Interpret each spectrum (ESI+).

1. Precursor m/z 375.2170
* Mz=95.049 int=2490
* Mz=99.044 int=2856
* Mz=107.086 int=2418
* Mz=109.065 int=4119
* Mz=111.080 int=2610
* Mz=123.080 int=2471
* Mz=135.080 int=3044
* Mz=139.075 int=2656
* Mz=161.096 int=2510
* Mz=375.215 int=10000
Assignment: Level 4: C22H31O5+. Retention 600 s.
Assigned peaks: m/z 375.215 C22H31O5+ precursor | m/z 161.096 C11H13O+ | m/z 139.075 C8H11O2+ | m/z 111.080 C7H11O+ | m/z 109.065 C7H9O+ | m/z 107.086 C8H11+ | m/z 99.044 C5H7O2+ | m/z 95.049 C6H7O+

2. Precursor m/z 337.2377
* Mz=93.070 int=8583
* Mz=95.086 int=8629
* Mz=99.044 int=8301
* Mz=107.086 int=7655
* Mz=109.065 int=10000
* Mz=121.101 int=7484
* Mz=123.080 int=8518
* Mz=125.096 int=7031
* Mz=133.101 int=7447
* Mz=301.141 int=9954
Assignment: Composition C20H33O4+; not identified further. Retention 601 s.
Assigned peaks: m/z 125.096 C8H13O+ | m/z 109.065 C7H9O+ | m/z 107.086 C8H11+ | m/z 99.044 C5H7O2+ | m/z 95.086 C7H11+ | m/z 93.070 C7H9+

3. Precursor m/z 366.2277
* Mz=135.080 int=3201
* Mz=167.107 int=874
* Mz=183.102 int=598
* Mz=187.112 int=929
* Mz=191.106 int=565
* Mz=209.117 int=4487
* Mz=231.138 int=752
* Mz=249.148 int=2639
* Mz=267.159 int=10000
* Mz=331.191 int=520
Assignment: Likely formula C20H28O5 ([M+NH4]+, ion C20H32NO5+). Retention 602 s.
Assigned peaks: m/z 331.191 C20H27O4+ (loss of H2O + NH3) | m/z 267.159 C15H23O4+ (loss of C5H9NO) | m/z 249.148 C15H21O3+ | m/z 231.138 C15H19O2+ | m/z 209.117 C12H17O3+ | m/z 191.106 C12H15O2+ | m/z 187.112 C13H15O+ | m/z 183.102 C10H15O3+ | m/z 167.107 C10H15O2+

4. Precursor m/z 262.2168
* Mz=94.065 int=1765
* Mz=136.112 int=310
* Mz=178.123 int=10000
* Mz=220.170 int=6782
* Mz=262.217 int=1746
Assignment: Likely formula C17H27NO ([M+H]+, ion C17H28NO+). Retention 602 s.
Structure candidates for C17H27NO [M+H]+, most likely first: N-[2,6-di(propan-2-yl)phenyl]pentanamide, CCCCC(=O)Nc1c(C(C)C)cccc1C(C)C 0.28 | N-[2,6-di(propan-2-yl)phenyl]-3-methylbutanamide, CC(C)CC(=O)Nc1c(C(C)C)cccc1C(C)C 0.04 | none of these 0.68
Assigned peaks: m/z 262.217 C17H28NO+ precursor | m/z 220.170 C14H22NO+ (loss of C3H6) | m/z 178.123 C11H16NO+ (loss of C6H12) | m/z 94.065 C6H8N+

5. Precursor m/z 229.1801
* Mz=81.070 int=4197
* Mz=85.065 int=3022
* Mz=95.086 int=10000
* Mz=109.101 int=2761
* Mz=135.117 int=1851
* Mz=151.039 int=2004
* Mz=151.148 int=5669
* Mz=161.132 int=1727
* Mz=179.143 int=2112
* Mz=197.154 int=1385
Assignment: Likely formula C13H24O3 ([M+H]+, ion C13H25O3+). Retention 602 s.
Assigned peaks: m/z 197.154 C12H21O2+ (loss of CH4O) | m/z 179.143 C12H19O+ (loss of CH6O2) | m/z 161.132 C12H17+ (loss of CH8O3) | m/z 151.148 C11H19+ (loss of C2H6O3) | m/z 135.117 C10H15+ (loss of C3H10O3) | m/z 109.101 C8H13+ | m/z 95.086 C7H11+ | m/z 85.065 C5H9O+ | m/z 81.070 C6H9+

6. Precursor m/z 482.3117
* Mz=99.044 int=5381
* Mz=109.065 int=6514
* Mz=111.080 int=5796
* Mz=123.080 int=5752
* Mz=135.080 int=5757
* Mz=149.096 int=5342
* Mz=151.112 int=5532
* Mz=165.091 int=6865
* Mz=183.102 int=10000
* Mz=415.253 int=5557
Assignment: Likely formula C26H40O7 ([M+NH4]+, ion C26H44NO7+). Retention 603 s.
Assigned peaks: m/z 183.102 C10H15O3+ | m/z 151.112 C10H15O+ | m/z 111.080 C7H11O+ | m/z 109.065 C7H9O+ | m/z 99.044 C5H7O2+

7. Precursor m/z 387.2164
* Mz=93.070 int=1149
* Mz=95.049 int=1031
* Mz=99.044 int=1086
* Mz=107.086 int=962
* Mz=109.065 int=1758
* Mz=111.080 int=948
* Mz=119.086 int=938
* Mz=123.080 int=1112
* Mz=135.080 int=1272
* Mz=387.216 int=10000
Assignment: Tentative composition C23H31O5+. Retention 604 s.
Assigned peaks: m/z 387.216 C23H31O5+ precursor | m/z 119.086 C9H11+ | m/z 111.080 C7H11O+ | m/z 109.065 C7H9O+ | m/z 107.086 C8H11+ | m/z 99.044 C5H7O2+ | m/z 95.049 C6H7O+ | m/z 93.070 C7H9+

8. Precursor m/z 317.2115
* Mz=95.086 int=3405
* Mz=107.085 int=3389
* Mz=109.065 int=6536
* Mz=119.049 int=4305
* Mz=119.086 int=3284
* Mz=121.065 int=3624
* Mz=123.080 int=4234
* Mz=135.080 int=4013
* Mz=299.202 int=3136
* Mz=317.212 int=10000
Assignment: Composition C20H29O3+; not identified further. Retention 604 s.
Assigned peaks: m/z 317.212 C20H29O3+ precursor | m/z 119.086 C9H11+ | m/z 119.049 C8H7O+ | m/z 109.065 C7H9O+ | m/z 107.085 C8H11+ | m/z 95.086 C7H11+

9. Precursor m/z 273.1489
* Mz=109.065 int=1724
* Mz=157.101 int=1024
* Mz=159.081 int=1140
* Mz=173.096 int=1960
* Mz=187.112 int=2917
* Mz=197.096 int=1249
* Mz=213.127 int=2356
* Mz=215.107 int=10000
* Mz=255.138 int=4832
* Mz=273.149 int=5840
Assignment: Composition C17H21O3+; not identified further. Retention 609 s.
Assigned peaks: m/z 273.149 C17H21O3+ precursor | m/z 255.138 C17H19O2+ (loss of H2O) | m/z 215.107 C14H15O2+ (loss of C3H6O) | m/z 213.127 C15H17O+ (loss of C2H4O2) | m/z 197.096 C14H13O+ (loss of C3H8O2) | m/z 187.112 C13H15O+ (loss of C4H6O2) | m/z 173.096 C12H13O+ | m/z 159.081 C11H11O+ | m/z 157.101 C12H13+ | m/z 109.065 C7H9O+

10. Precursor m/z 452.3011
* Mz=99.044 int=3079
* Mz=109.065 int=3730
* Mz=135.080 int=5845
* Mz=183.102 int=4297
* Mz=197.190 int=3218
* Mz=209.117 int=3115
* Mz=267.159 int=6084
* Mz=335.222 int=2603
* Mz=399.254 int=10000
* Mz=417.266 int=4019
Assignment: Likely formula C25H38O6 ([M+NH4]+, ion C25H42NO6+). Retention 609 s.
Assigned peaks: m/z 399.254 C25H35O4+ (loss of 2 H2O + NH3) | m/z 335.222 C20H31O4+ | m/z 267.159 C15H23O4+ | m/z 209.117 C12H17O3+ | m/z 197.190 C13H25O+ | m/z 183.102 C10H15O3+ | m/z 109.065 C7H9O+ | m/z 99.044 C5H7O2+

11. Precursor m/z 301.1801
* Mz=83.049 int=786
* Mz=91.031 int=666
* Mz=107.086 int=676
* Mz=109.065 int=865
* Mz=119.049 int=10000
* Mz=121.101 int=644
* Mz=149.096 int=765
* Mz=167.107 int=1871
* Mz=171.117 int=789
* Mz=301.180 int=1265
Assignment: Composition C19H25O3+; not identified further. Retention 609 s.
Assigned peaks: m/z 301.180 C19H25O3+ precursor | m/z 171.117 C13H15+ | m/z 167.107 C10H15O2+ | m/z 119.049 C8H7O+ | m/z 109.065 C7H9O+ | m/z 107.086 C8H11+ | m/z 83.049 C5H7O+

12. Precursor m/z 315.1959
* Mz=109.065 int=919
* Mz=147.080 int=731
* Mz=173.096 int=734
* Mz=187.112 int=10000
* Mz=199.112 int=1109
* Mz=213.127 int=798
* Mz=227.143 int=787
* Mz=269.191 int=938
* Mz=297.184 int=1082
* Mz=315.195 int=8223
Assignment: Composition C20H27O3+; not identified further. Retention 610 s.
Assigned peaks: m/z 315.195 C20H27O3+ precursor | m/z 297.184 C20H25O2+ (loss of H2O) | m/z 269.191 C19H25O+ (loss of CH2O2) | m/z 227.143 C16H19O+ (loss of C4H8O2) | m/z 213.127 C15H17O+ | m/z 199.112 C14H15O+ | m/z 187.112 C13H15O+ | m/z 173.096 C12H13O+ | m/z 147.080 C10H11O+ | m/z 109.065 C7H9O+

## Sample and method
Source given for the study: environmental samples
MS platform: Q Exactive
Preparation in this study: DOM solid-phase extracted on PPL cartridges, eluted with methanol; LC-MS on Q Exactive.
Run details: material: seawater dissolved organic matter (PPL extract); extract: PPL solid-phase extraction, methanol; setting: water depth 150 m
Data set: DOM - Patagonia Fjord
Keywords: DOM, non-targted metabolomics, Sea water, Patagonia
